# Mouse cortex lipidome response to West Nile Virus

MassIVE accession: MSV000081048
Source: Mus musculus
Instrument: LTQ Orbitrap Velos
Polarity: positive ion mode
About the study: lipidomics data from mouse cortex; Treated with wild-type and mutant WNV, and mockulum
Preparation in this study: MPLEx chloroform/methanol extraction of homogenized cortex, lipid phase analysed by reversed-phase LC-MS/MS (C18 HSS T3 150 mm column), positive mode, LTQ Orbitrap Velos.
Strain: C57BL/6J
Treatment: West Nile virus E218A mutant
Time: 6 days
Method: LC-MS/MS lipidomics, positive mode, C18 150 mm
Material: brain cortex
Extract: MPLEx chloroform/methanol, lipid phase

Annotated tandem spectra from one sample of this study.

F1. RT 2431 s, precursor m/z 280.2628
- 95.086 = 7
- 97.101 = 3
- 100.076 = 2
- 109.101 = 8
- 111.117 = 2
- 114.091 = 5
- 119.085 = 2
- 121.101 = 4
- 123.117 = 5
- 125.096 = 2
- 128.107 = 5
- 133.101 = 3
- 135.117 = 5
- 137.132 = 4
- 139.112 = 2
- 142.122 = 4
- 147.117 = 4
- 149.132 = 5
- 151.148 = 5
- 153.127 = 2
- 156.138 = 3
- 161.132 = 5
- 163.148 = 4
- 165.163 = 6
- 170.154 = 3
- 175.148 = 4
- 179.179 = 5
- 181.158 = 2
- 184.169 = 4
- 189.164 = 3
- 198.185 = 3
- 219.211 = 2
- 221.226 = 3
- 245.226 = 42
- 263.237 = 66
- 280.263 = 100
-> Ion formula C18H34NO+; adduct and structure open. Likely class: Fatty Acyls. (p = 1.00).
Assigned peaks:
95.086 = C7H11+
97.101 = C7H13+
109.101 = C8H13+
114.091 = C6H12NO+
121.101 = C9H13+
123.117 = C9H15+
128.107 = C7H14NO+
133.101 = C10H13+
135.117 = C10H15+
137.132 = C10H17+
142.122 = C8H16NO+
147.117 = C11H15+
149.132 = C11H17+
151.148 = C11H19+
156.138 = C9H18NO+
163.148 = C12H19+
165.163 = C12H21+
170.154 = C10H20NO+
179.179 = C13H23+
184.169 = C11H22NO+ (C7H12 lost)
198.185 = C12H24NO+ (C6H10 lost)
245.226 = C18H29+ (H2O + NH3 lost)
263.237 = C18H31O+ (NH3 lost)
280.263 = precursor

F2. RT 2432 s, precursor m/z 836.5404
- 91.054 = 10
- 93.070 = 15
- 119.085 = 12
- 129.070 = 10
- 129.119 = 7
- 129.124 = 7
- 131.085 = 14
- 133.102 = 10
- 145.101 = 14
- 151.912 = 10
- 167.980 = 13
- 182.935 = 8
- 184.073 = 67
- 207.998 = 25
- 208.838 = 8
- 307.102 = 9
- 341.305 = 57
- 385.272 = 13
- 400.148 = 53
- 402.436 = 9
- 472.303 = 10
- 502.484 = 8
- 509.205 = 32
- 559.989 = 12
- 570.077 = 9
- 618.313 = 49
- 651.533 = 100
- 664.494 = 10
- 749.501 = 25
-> Lipid: PS 40:6 (C46H78NO10P, [M+H]+).
Assigned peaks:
91.054 = C7H7+
93.070 = C7H9+
119.085 = C9H11+
129.070 = C10H9+
131.085 = C10H11+
145.101 = C11H13+
341.305 = C21H41O3+
472.303 = C21H47NO8P+
502.484 = C30H64NO4+

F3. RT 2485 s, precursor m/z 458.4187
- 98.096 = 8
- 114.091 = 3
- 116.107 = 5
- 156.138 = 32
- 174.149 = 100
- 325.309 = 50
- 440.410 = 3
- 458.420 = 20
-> Ion C27H56NO4+, likely [M+H]+ of C27H55NO4; structure open. Likely class: Fatty Acyls. (p = 0.94).
Assigned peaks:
98.096 = C6H12N+
116.107 = C6H14NO+
156.138 = C9H18NO+
174.149 = C9H20NO2+
325.309 = C21H41O2+
458.420 = precursor
Structure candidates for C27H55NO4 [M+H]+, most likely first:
CCCCCCCCCCCCCCCCCC(=O)OC(C)CN(CC(C)O)CC(C)O (in silico), p=0.10
not listed, p=0.90

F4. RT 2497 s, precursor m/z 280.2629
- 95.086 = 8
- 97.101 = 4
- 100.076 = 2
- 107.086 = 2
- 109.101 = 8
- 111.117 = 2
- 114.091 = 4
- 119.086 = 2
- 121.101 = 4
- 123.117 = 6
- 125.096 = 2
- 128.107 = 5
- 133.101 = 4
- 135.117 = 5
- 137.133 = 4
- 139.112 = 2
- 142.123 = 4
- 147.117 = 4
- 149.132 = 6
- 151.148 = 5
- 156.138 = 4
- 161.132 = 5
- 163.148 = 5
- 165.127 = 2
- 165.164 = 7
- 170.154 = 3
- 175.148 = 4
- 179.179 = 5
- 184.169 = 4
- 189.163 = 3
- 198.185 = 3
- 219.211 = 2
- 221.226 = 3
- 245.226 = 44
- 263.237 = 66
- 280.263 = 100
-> Ion formula C18H34NO+; adduct and structure open. Likely class: Fatty Acyls. (p = 1.00).
Assigned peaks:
95.086 = C7H11+
97.101 = C7H13+
109.101 = C8H13+
114.091 = C6H12NO+
121.101 = C9H13+
123.117 = C9H15+
128.107 = C7H14NO+
133.101 = C10H13+
135.117 = C10H15+
137.133 = C10H17+
142.123 = C8H16NO+
147.117 = C11H15+
149.132 = C11H17+
151.148 = C11H19+
156.138 = C9H18NO+
163.148 = C12H19+
165.164 = C12H21+
170.154 = C10H20NO+
179.179 = C13H23+
184.169 = C11H22NO+ (C7H12 lost)
198.185 = C12H24NO+ (C6H10 lost)
245.226 = C18H29+ (H2O + NH3 lost)
263.237 = C18H31O+ (NH3 lost)
280.263 = precursor

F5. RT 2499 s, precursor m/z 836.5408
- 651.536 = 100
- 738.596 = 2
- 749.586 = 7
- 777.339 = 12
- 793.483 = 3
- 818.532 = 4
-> [M+H]+ of PS 40:6, C46H78NO10P (rule-based lipid annotation).
Assigned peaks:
651.536 = C43H71O4+
818.532 = C46H77NO9P+ (H2O lost)

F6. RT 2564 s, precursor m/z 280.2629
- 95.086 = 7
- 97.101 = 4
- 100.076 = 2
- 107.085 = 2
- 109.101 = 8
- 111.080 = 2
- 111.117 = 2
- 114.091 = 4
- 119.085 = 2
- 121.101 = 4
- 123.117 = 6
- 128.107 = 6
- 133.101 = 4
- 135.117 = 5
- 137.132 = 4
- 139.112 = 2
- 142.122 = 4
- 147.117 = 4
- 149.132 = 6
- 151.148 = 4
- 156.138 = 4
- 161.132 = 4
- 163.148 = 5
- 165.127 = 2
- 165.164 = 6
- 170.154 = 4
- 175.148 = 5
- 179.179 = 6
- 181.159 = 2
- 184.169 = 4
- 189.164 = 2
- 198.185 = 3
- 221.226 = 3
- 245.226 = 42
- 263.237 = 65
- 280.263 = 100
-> Ion formula C18H34NO+; adduct and structure open. Likely class: Fatty Acyls. (p = 1.00).
Assigned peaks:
95.086 = C7H11+
97.101 = C7H13+
109.101 = C8H13+
114.091 = C6H12NO+
121.101 = C9H13+
123.117 = C9H15+
128.107 = C7H14NO+
133.101 = C10H13+
135.117 = C10H15+
137.132 = C10H17+
142.122 = C8H16NO+
147.117 = C11H15+
149.132 = C11H17+
151.148 = C11H19+
156.138 = C9H18NO+
163.148 = C12H19+
165.164 = C12H21+
170.154 = C10H20NO+
179.179 = C13H23+
184.169 = C11H22NO+ (C7H12 lost)
198.185 = C12H24NO+ (C6H10 lost)
221.226 = C16H29+ (C2H5NO lost)
245.226 = C18H29+ (H2O + NH3 lost)
263.237 = C18H31O+ (NH3 lost)
280.263 = precursor

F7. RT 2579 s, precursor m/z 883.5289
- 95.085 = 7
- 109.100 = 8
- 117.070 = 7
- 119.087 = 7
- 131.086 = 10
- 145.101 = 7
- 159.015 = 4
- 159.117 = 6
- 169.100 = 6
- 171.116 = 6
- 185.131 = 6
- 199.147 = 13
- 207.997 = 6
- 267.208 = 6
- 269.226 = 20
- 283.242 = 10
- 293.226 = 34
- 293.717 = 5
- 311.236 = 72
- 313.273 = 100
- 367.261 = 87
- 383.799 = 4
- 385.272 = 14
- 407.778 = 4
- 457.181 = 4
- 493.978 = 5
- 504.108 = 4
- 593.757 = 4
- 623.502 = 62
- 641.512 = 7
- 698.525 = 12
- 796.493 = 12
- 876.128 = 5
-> Lipid PI 38:6 (C47H79O13P, [M+H]+); chains and positions are not fixed. (p = 0.94).
Assigned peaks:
95.085 = C7H11+
109.100 = C8H13+
117.070 = C9H9+
131.086 = C10H11+
145.101 = C11H13+
159.117 = C12H15+
171.116 = C13H15+
199.147 = C15H19+
267.208 = C13H32O3P+
269.226 = C20H29+
283.242 = C21H31+
293.226 = C22H29+
311.236 = C22H31O+
313.273 = C19H37O3+
698.525 = C40H75O7P+•

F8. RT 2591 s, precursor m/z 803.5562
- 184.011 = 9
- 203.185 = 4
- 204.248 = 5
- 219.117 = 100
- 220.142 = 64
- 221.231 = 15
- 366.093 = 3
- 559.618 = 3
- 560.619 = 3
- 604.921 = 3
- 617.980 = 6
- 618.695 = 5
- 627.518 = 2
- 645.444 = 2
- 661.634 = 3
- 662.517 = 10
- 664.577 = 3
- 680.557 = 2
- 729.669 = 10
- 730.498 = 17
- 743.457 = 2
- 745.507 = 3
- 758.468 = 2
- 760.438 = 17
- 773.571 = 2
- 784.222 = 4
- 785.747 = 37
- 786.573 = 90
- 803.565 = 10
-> Not annotated.

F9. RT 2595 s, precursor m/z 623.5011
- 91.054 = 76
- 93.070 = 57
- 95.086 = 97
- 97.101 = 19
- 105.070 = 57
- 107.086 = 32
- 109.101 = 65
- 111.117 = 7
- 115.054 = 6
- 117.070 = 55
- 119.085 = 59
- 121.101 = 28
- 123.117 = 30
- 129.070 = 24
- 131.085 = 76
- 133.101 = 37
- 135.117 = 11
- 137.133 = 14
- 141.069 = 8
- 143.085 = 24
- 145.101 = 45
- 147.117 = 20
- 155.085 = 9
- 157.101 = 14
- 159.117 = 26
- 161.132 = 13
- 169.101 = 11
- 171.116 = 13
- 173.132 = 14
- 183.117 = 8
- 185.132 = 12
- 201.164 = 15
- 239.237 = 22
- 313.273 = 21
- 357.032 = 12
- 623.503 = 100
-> Ion C41H67O4+, likely [M+H-H2O]+ of C41H68O5; structure open. Likely class: Glycerolipids. (p = 0.96).
Assigned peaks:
91.054 = C7H7+
93.070 = C7H9+
95.086 = C7H11+
97.101 = C7H13+
105.070 = C8H9+
107.086 = C8H11+
109.101 = C8H13+
111.117 = C8H15+
115.054 = C9H7+
117.070 = C9H9+
119.085 = C9H11+
121.101 = C9H13+
123.117 = C9H15+
129.070 = C10H9+
131.085 = C10H11+
133.101 = C10H13+
135.117 = C10H15+
137.133 = C10H17+
141.069 = C11H9+
143.085 = C11H11+
145.101 = C11H13+
147.117 = C11H15+
155.085 = C12H11+
157.101 = C12H13+
159.117 = C12H15+
161.132 = C12H17+
169.101 = C13H13+
171.116 = C13H15+
173.132 = C13H17+
183.117 = C14H15+
185.132 = C14H17+
201.164 = C15H21+
239.237 = C16H31O+
313.273 = C19H37O3+
623.503 = precursor

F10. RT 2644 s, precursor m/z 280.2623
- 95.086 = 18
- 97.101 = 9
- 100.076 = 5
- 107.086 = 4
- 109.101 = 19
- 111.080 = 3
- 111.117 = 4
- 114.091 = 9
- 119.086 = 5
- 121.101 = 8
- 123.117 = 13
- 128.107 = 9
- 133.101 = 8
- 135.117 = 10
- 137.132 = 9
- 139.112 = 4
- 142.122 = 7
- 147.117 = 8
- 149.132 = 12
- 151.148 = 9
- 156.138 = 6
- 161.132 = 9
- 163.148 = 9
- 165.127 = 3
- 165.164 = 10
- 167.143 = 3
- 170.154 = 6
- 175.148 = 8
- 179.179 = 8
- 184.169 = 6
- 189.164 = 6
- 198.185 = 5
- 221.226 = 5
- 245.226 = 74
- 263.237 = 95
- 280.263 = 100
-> Ion formula C18H34NO+; adduct and structure open. Likely class: Fatty Acyls. (p = 1.00).
Assigned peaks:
95.086 = C7H11+
97.101 = C7H13+
100.076 = C5H10NO+
109.101 = C8H13+
114.091 = C6H12NO+
119.086 = C9H11+
121.101 = C9H13+
123.117 = C9H15+
128.107 = C7H14NO+
133.101 = C10H13+
135.117 = C10H15+
137.132 = C10H17+
139.112 = C9H15O+
142.122 = C8H16NO+
147.117 = C11H15+
149.132 = C11H17+
151.148 = C11H19+
156.138 = C9H18NO+
163.148 = C12H19+
165.164 = C12H21+
170.154 = C10H20NO+
179.179 = C13H23+
184.169 = C11H22NO+ (C7H12 lost)
198.185 = C12H24NO+ (C6H10 lost)
221.226 = C16H29+ (C2H5NO lost)
245.226 = C18H29+ (H2O + NH3 lost)
263.237 = C18H31O+ (NH3 lost)
280.263 = precursor

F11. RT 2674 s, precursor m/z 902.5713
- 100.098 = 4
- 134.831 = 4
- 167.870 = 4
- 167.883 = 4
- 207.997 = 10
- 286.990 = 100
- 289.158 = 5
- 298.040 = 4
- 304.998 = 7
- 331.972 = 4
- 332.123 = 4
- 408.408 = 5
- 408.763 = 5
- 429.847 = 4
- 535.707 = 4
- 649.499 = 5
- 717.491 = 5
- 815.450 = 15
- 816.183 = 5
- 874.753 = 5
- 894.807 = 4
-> Lipid PI 38:5 (C47H81O13P, [M+NH4]+); chains and positions are not fixed. This ion alone may not settle the call. (p = 0.91).
Assigned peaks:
289.158 = C21H21O+

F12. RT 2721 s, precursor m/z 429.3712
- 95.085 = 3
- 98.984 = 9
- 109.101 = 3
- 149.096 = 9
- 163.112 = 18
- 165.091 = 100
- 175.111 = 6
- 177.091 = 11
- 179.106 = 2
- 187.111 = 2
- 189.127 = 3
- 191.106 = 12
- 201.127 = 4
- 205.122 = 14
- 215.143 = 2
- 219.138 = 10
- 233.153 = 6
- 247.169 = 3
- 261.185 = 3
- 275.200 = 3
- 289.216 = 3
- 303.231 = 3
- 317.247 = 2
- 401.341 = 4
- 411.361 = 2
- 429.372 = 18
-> Ion formula C29H49O2+; adduct and structure open. Likely class: Prenol lipids. (p = 0.99).
Assigned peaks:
149.096 = C10H13O+
163.112 = C11H15O+
165.091 = C10H13O2+
175.111 = C12H15O+
177.091 = C11H13O2+
191.106 = C12H15O2+
205.122 = C13H17O2+
219.138 = C14H19O2+
233.153 = C15H21O2+
429.372 = precursor

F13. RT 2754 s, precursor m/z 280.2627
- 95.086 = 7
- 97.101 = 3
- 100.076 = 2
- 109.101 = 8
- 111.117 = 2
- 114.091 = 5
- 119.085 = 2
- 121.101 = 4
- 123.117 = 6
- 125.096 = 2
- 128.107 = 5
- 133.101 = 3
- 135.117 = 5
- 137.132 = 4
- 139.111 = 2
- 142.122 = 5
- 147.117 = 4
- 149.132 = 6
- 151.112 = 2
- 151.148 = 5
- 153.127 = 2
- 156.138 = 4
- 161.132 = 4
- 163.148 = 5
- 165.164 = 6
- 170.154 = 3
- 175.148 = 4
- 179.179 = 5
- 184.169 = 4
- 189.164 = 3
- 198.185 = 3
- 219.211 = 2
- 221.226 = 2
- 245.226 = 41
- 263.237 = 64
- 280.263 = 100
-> Ion formula C18H34NO+; adduct and structure open. Likely class: Fatty Acyls. (p = 1.00).
Assigned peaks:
95.086 = C7H11+
97.101 = C7H13+
109.101 = C8H13+
114.091 = C6H12NO+
121.101 = C9H13+
123.117 = C9H15+
128.107 = C7H14NO+
133.101 = C10H13+
135.117 = C10H15+
137.132 = C10H17+
142.122 = C8H16NO+
147.117 = C11H15+
149.132 = C11H17+
151.148 = C11H19+
156.138 = C9H18NO+
163.148 = C12H19+
165.164 = C12H21+
170.154 = C10H20NO+
179.179 = C13H23+
184.169 = C11H22NO+ (C7H12 lost)
198.185 = C12H24NO+ (C6H10 lost)
245.226 = C18H29+ (H2O + NH3 lost)
263.237 = C18H31O+ (NH3 lost)
280.263 = precursor

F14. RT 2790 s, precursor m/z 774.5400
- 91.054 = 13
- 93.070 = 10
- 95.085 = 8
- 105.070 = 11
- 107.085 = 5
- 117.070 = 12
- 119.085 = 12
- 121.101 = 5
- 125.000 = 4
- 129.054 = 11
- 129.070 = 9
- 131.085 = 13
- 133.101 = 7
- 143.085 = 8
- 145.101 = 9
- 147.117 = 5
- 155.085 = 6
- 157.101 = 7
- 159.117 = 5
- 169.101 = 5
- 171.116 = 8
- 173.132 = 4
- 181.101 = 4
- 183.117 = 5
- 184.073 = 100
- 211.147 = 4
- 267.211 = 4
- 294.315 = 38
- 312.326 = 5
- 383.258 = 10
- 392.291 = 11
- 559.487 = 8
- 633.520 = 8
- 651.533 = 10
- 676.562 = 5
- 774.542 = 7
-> Ion formula C45H77NO7P+; adduct and structure open. Likely class: Glycerophospholipids. (p = 0.99).
Assigned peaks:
91.054 = C7H7+
93.070 = C7H9+
95.085 = C7H11+
105.070 = C8H9+
107.085 = C8H11+
117.070 = C9H9+
119.085 = C9H11+
121.101 = C9H13+
125.000 = C2H6O4P+
129.054 = C6H9O3+
129.070 = C10H9+
131.085 = C10H11+
133.101 = C10H13+
143.085 = C11H11+
145.101 = C11H13+
147.117 = C11H15+
155.085 = C12H11+
157.101 = C12H13+
159.117 = C12H15+
169.101 = C13H13+
171.116 = C13H15+
173.132 = C13H17+
181.101 = C14H13+
183.117 = C14H15+
184.073 = C5H15NO4P+
211.147 = C16H19+
267.211 = C20H27+
294.315 = C20H40N+
312.326 = C20H42NO+
383.258 = C25H35O3+
392.291 = C20H43NO4P+
651.533 = C43H71O4+
774.542 = precursor

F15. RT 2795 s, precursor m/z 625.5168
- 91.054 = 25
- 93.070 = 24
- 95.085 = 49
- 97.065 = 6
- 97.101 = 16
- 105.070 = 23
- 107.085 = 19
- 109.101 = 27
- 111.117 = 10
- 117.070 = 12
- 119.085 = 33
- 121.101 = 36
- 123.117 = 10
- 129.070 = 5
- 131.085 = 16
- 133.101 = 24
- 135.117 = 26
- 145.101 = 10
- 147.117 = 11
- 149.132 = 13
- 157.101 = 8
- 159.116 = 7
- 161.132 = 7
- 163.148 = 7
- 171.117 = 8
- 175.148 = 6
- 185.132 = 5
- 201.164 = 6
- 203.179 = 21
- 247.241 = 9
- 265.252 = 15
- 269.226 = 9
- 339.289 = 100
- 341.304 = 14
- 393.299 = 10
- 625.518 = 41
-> Ion C41H69O4+, likely [M+H-H2O]+ of C41H70O5; structure open. Likely class: Glycerolipids. (p = 0.98).
Assigned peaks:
91.054 = C7H7+
93.070 = C7H9+
95.085 = C7H11+
97.065 = C6H9O+
97.101 = C7H13+
105.070 = C8H9+
107.085 = C8H11+
109.101 = C8H13+
111.117 = C8H15+
117.070 = C9H9+
119.085 = C9H11+
121.101 = C9H13+
123.117 = C9H15+
129.070 = C10H9+
131.085 = C10H11+
133.101 = C10H13+
135.117 = C10H15+
145.101 = C11H13+
147.117 = C11H15+
149.132 = C11H17+
157.101 = C12H13+
159.116 = C12H15+
161.132 = C12H17+
163.148 = C12H19+
171.117 = C13H15+
175.148 = C13H19+
185.132 = C14H17+
201.164 = C15H21+
203.179 = C15H23+
247.241 = C18H31+
265.252 = C18H33O+
269.226 = C20H29+
339.289 = C21H39O3+
341.304 = C21H41O3+
393.299 = C24H41O4+
625.518 = precursor

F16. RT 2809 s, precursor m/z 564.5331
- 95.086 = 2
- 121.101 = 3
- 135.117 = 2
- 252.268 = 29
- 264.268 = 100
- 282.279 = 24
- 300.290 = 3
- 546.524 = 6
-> ceramide; Cer 18:1;O2/18:1; C36H69NO3; [M+H]+.
Assigned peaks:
252.268 = C17H34N+
264.268 = C18H34N+
282.279 = C18H36NO+
546.524 = C36H68NO2+ (H2O lost)

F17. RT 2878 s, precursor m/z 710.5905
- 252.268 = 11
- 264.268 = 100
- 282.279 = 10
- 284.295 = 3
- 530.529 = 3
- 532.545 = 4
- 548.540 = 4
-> Ion C42H80NO7+, likely [M+H-H2O]+ of C42H81NO8; structure open. Likely class: Sphingolipids. (p = 0.99).
Assigned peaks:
252.268 = C17H34N+
264.268 = C18H34N+
282.279 = C18H36NO+

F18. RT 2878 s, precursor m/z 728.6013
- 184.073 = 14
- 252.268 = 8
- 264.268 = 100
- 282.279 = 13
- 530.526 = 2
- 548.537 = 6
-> hexosylceramide; HexCer 18:1;O2/18:0; C42H81NO8; [M+H]+.
Assigned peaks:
252.268 = C17H34N+
264.268 = C18H34N+
282.279 = C18H36NO+
548.537 = C36H70NO2+
